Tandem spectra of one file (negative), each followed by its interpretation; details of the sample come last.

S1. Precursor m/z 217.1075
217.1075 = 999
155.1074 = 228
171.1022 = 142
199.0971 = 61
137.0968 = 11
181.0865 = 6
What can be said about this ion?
Composition C10H17O5-; not identified further. RT = 3.8 min Collision energy 30.
Peaks: 137.0968 = C9H13O- (CH4O4 lost); 155.1074 = C9H15O2- (CH2O3 lost); 171.1022 = C9H15O3- (CH2O2 lost); 199.0971 = C10H15O4- (H2O lost); 217.1075 = C10H17O5- (precursor)

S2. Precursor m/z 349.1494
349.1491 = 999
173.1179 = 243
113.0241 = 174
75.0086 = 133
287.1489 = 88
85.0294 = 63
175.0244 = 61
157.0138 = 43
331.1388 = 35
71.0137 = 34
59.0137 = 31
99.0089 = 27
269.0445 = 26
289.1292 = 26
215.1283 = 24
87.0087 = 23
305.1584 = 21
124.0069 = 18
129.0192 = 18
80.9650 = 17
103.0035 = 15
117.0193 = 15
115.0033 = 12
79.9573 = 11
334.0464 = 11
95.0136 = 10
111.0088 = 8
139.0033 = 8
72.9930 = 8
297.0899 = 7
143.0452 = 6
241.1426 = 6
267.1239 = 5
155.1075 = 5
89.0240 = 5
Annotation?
Composition C15H25O9-; not identified further. RT = 3.7 min Collision energy 30.
Peaks: 59.0137 = C2H3O2-; 71.0137 = C3H3O2-; 75.0086 = C2H3O3-; 85.0294 = C4H5O2-; 87.0087 = C3H3O3-; 95.0136 = C5H3O2-; 99.0089 = C4H3O3-; 103.0035 = C3H3O4-; 113.0241 = C5H5O3-; 115.0033 = C4H3O4-; 117.0193 = C4H5O4-; 129.0192 = C5H5O4-; 157.0138 = C6H5O5- (C9H20O4 lost); 173.1179 = C9H17O3- (C6H8O6 lost); 175.0244 = C6H7O6- (C9H18O3 lost); 215.1283 = C11H19O4- (C4H6O5 lost); 287.1489 = C14H23O6- (CH2O3 lost); 289.1292 = C13H21O7- (C2H4O2 lost); 331.1388 = C15H23O8- (H2O lost); 349.1491 = C15H25O9- (precursor)

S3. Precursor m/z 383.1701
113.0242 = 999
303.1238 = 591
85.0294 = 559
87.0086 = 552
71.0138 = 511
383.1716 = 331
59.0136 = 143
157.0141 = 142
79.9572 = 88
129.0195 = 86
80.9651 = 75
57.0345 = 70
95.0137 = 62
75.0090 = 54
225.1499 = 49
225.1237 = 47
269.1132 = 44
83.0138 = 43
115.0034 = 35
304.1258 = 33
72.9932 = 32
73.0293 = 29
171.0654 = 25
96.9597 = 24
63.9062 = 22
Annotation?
Likely formula C19H28O8 ([M-H]-, ion C19H27O8-). RT = 3.7 min Collision energy 30.
Peaks: 57.0345 = C3H5O-; 59.0136 = C2H3O2-; 71.0138 = C3H3O2-; 75.0090 = C2H3O3-; 83.0138 = C4H3O2-; 85.0294 = C4H5O2-; 87.0086 = C3H3O3-; 95.0137 = C5H3O2-; 113.0242 = C5H5O3-; 129.0195 = C5H5O4-; 157.0141 = C6H5O5-; 225.1499 = C13H21O3- (C6H6O5 lost); 303.1238 = C17H19O5- (C2H8O3 lost); 383.1716 = C19H27O8- (precursor)

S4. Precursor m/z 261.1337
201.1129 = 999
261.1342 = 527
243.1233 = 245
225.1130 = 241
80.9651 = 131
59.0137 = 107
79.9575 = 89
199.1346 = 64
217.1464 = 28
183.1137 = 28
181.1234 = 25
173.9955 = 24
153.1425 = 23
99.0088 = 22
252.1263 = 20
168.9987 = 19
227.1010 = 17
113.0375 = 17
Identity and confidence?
Composition C12H21O6-; not identified further. RT = 3.7 min Collision energy 30.
Peaks: 59.0137 = C2H3O2-; 201.1129 = C10H17O4- (C2H4O2 lost); 225.1130 = C12H17O4- (2 H2O lost); 243.1233 = C12H19O5- (H2O lost); 261.1342 = C12H21O6- (precursor)

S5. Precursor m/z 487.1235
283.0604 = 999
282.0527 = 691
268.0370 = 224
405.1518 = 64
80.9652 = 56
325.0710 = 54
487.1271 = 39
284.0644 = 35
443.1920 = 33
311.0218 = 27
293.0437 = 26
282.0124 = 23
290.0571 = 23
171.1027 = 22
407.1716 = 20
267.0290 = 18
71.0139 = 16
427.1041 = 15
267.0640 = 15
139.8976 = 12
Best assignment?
Likely formula C24H24O11 ([M-H]-, ion C24H23O11-). RT = 3.7 min Collision energy 30.
Peaks: 268.0370 = C15H8O5-•; 282.0527 = C16H10O5-•; 283.0604 = C16H11O5-; 325.0710 = C18H13O6- (C6H10O5 lost); 487.1271 = C24H23O11- (precursor)

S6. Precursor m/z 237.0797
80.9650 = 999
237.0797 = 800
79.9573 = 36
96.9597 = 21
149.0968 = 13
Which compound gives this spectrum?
Likely formula C9H18O5S ([M-H]-, ion C9H17O5S-). RT = 3.7 min Collision energy 30.
Peaks: 80.9650 = HO3S- (C9H16O2 lost); 237.0797 = C9H17O5S- (precursor)
Chance of each structure for C9H18O5S [M-H]-: CCCCCCOC(=O)CCS(=O)(=O)O (in silico) (0.05); 1-hydroxy-3-oxononane-1-sulfonic acid, CCCCCCC(=O)CC(O)S(=O)(=O)O (0.04); CCCCCCC(CC(=O)O)S(=O)(=O)O (in silico) (0.03); not listed (0.88)

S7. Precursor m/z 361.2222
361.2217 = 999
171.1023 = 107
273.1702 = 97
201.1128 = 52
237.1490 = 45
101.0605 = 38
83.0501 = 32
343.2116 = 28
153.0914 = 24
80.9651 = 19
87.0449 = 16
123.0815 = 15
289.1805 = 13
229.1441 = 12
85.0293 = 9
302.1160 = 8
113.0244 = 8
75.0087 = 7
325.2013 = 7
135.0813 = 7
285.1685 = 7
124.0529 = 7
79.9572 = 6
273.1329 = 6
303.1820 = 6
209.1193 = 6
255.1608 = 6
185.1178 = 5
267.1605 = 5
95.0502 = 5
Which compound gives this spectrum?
Likely formula C18H34O7 ([M-H]-, ion C18H33O7-). RT = 3.7 min Collision energy 30.
Peaks: 75.0087 = C2H3O3-; 83.0501 = C5H7O-; 85.0293 = C4H5O2-; 87.0449 = C4H7O2-; 95.0502 = C6H7O-; 101.0605 = C5H9O2-; 113.0244 = C5H5O3-; 123.0815 = C8H11O-; 135.0813 = C9H11O-; 153.0914 = C9H13O2-; 171.1023 = C9H15O3- (C9H18O4 lost); 185.1178 = C10H17O3- (C8H16O4 lost); 201.1128 = C10H17O4- (C8H16O3 lost); 229.1441 = C12H21O4- (C6H12O3 lost); 267.1605 = C15H23O4- (C3H10O3 lost); 273.1329 = C13H21O6- (C5H12O lost); 273.1702 = C14H25O5- (C4H8O2 lost); 289.1805 = C18H25O3- (H8O4 lost); 325.2013 = C18H29O5- (2 H2O lost); 343.2116 = C18H31O6- (H2O lost); 361.2217 = C18H33O7- (precursor)

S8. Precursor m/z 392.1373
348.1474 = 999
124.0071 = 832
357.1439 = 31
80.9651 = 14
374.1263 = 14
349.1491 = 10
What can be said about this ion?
Tentative composition C16H26NO8S-. RT = 3.7 min Collision energy 30.
Peaks: 124.0071 = C2H6NO3S-; 348.1474 = C15H26NO6S- (CO2 lost)

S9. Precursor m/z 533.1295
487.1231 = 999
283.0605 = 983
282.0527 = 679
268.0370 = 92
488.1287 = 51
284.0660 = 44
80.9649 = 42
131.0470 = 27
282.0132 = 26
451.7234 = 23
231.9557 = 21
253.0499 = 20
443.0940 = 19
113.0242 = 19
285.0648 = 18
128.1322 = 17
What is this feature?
Composition C25H25O13-; not identified further. RT = 3.7 min Collision energy 30.
Peaks: 282.0527 = C16H10O5-•; 283.0605 = C16H11O5-; 487.1231 = C24H23O11- (CH2O2 lost)

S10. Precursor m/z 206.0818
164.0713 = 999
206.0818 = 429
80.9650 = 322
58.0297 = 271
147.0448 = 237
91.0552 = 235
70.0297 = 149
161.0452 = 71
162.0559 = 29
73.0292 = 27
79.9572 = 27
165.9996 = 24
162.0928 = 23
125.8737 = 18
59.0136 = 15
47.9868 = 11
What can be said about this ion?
[M-H]-, C11H13NO3, CC(=O)NC(Cc1ccccc1)C(=O)O, N-acetylphenylalanine [level 2]. Belongs to Organic acids and derivatives / Carboxylic acids and derivatives. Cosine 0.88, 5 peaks. RT = 3.7 min Collision energy 30.
Peaks: 58.0297 = C2H4NO- (C9H8O2 lost); 70.0297 = C3H4NO- (C8H8O2 lost); 91.0552 = C7H7- (C4H5NO3 lost); 147.0448 = C9H7O2- (C2H5NO lost); 164.0713 = C9H10NO2- (C2H2O lost); 206.0818 = C11H12NO3- (precursor)

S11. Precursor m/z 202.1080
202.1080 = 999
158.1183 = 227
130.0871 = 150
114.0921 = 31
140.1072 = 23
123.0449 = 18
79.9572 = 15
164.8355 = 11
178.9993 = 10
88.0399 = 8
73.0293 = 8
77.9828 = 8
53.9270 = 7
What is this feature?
Likely formula C9H17NO4 ([M-H]-, ion C9H16NO4-). Likely class: Carboxylic acids and derivatives. RT = 3.7 min Collision energy 30.
Peaks: 114.0921 = C6H12NO- (C3H4O3 lost); 123.0449 = C7H7O2- (C2H9NO2 lost); 130.0871 = C6H12NO2- (C3H4O2 lost); 140.1072 = C8H14NO- (CH2O3 lost); 158.1183 = C8H16NO2- (CO2 lost); 202.1080 = C9H16NO4- (precursor)
Chance of each structure for C9H17NO4 [M-H]-: N-Lactoyl-leucine (N-Lac-Leu), CC(C)CC(NC(=O)C(C)O)C(=O)O (0.24); N-Lactoyl-isoleucine (N-Lac-Ile), CCC(C)C(NC(=O)C(C)O)C(=O)O (in silico) (0.04); not listed (0.72)

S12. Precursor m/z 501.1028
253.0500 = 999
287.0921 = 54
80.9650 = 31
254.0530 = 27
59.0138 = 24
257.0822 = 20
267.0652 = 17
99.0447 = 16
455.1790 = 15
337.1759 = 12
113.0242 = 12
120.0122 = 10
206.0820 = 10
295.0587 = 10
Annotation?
Likely formula C24H22O12 ([M-H]-, ion C24H21O12-). RT = 3.7 min Collision energy 30.
Peaks: 253.0500 = C15H9O4-; 287.0921 = C16H15O5-
Chance of each structure for C24H22O12 [M-H]-: O=C(O)CC(=O)OCC1OC(Oc2cc(O)c3c(=O)c(-c4ccccc4)coc3c2)C(O)C(O)C1O (0.06); Malonyldaidzin, O=C(O)CC(=O)OCC1OC(Oc2ccc3c(=O)c(-c4ccc(O)cc4)coc3c2)C(O)C(O)C1O (0.05); O=C(O)CC(=O)OCC1OC(Oc2cccc3c(=O)c(-c4ccc(O)cc4)coc23)C(O)C(O)C1O (0.04); not listed (0.85)

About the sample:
Source: Mus musculus
Acquired on: Thermo Orbitrap Exploris 120
Study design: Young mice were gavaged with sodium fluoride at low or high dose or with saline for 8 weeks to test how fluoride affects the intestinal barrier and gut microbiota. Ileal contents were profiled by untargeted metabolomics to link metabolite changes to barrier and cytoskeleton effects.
Time: 8 weeks
Extract: 80% methanol-water
Treatment: sodium fluoride (gavage)
Dose: 24 mg/kg
Material: ileal contents
Strain: C57BL/6J
Data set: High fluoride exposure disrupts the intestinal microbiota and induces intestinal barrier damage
